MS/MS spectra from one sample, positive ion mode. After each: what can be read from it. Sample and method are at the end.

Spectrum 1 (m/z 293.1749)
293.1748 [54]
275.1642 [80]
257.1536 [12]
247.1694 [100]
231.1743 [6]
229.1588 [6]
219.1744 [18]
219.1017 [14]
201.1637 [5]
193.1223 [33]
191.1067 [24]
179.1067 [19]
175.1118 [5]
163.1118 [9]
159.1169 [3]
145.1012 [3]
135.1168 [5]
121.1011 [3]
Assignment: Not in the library, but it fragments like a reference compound (CC(C(=O)O)=C1CCC2(C)CCC(=O)C(C)C2C1=O) offset by +28.0313 = +C2H4. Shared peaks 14, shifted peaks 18. Ion C17H25O4+, neutral C17H24O4. The scaffold is a hypothesis. Retention time: 9.7 min.
Annotated peaks: m/z 121.1011 C9H13+; m/z 135.1168 C10H15+; m/z 159.1169 C12H15+; m/z 163.1118 C11H15O+; m/z 175.1118 C12H15O+; m/z 179.1067 C11H15O2+; m/z 191.1067 C12H15O2+; m/z 201.1637 C15H21+; m/z 219.1744 C15H23O+; m/z 229.1588 C16H21O+; m/z 247.1694 C16H23O2+; m/z 257.1536 C17H21O2+; m/z 275.1642 C17H23O3+; m/z 293.1748 precursor

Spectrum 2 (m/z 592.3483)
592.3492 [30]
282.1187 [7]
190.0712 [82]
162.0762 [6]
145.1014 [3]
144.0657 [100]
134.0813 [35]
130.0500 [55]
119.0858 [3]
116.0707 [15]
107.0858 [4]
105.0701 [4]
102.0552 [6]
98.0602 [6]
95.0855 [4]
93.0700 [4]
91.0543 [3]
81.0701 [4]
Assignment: Formula only (level 4): ion C32H50NO9+; adduct uncertain. Retention time: 9.7 min.
Annotated peaks: m/z 98.0602 C5H8NO+; m/z 102.0552 C4H8NO2+; m/z 116.0707 C5H10NO2+; m/z 130.0500 C5H8NO3+; m/z 134.0813 C5H12NO3+; m/z 144.0657 C6H10NO3+; m/z 162.0762 C6H12NO4+; m/z 190.0712 C7H12NO5+; m/z 282.1187 C10H20NO8+; m/z 592.3492 precursor

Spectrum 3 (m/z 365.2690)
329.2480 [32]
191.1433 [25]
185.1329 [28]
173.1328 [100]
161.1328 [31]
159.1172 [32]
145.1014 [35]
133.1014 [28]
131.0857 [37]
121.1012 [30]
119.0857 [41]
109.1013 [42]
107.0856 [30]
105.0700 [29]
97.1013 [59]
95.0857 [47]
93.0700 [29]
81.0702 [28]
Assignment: Ion C22H37O4+, likely [M+H]+ of C22H36O4; structure open. (p = 0.84). Retention time: 9.7 min.
Annotated peaks: m/z 81.0702 C6H9+; m/z 93.0700 C7H9+; m/z 95.0857 C7H11+; m/z 97.1013 C7H13+; m/z 105.0700 C8H9+; m/z 107.0856 C8H11+; m/z 109.1013 C8H13+; m/z 119.0857 C9H11+; m/z 121.1012 C9H13+; m/z 131.0857 C10H11+; m/z 159.1172 C12H15+; m/z 161.1328 C12H17+; m/z 173.1328 C13H17+; m/z 185.1329 C14H17+; m/z 191.1433 C13H19O+; m/z 329.2480 C22H33O2+

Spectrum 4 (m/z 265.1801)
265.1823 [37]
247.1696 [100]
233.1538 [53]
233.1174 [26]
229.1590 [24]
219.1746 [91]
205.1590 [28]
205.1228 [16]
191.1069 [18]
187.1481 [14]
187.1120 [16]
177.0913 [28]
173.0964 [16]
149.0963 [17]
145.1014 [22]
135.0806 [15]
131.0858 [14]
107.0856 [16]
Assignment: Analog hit: 9a-hydroxy-3,4a,5-trimethyl-5,6,7,8,8a,9-hexahydro-4H-benzo[f][1]benzofuran-2-one | CC1=C2CC3(C)C(C)CCCC3CC2(O)OC1=O | [M+H]+ | delta +14.0157 | +CH2. 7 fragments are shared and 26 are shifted. Formula C16H24O3, [M+H]+. The link is tentative. Retention time: 9.6 min.
Annotated peaks: m/z 107.0856 C8H11+; m/z 131.0858 C10H11+; m/z 135.0806 C9H11O+; m/z 149.0963 C10H13O+; m/z 177.0913 C11H13O2+; m/z 187.1120 C13H15O+; m/z 187.1481 C14H19+; m/z 191.1069 C12H15O2+; m/z 205.1228 C13H17O2+; m/z 205.1590 C14H21O+; m/z 219.1746 C15H23O+; m/z 229.1590 C16H21O+; m/z 233.1538 C15H21O2+; m/z 247.1696 C16H23O2+; m/z 265.1823 precursor

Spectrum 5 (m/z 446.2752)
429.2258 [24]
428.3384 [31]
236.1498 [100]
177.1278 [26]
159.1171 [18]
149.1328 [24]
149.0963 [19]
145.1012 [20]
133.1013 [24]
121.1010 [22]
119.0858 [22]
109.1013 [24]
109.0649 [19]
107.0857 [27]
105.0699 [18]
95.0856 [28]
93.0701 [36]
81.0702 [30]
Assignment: Composition C22H40NO8+; not identified further. (p = 0.98). Retention time: 9.7 min.
Annotated peaks: m/z 81.0702 C6H9+; m/z 93.0701 C7H9+; m/z 95.0856 C7H11+; m/z 105.0699 C8H9+; m/z 107.0857 C8H11+; m/z 109.0649 C7H9O+; m/z 109.1013 C8H13+; m/z 119.0858 C9H11+; m/z 121.1010 C9H13+; m/z 149.0963 C10H13O+; m/z 149.1328 C11H17+; m/z 159.1171 C12H15+; m/z 177.1278 C12H17O+; m/z 236.1498 C10H22NO5+

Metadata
Source given for the study: Ocean Environmental Samples
MS platform: Q Exactive
Run details: method: Q Exactive LC-MS
Title: 220420 PlumesBlooms EnvMetabOrbi
Keywords: Ocean
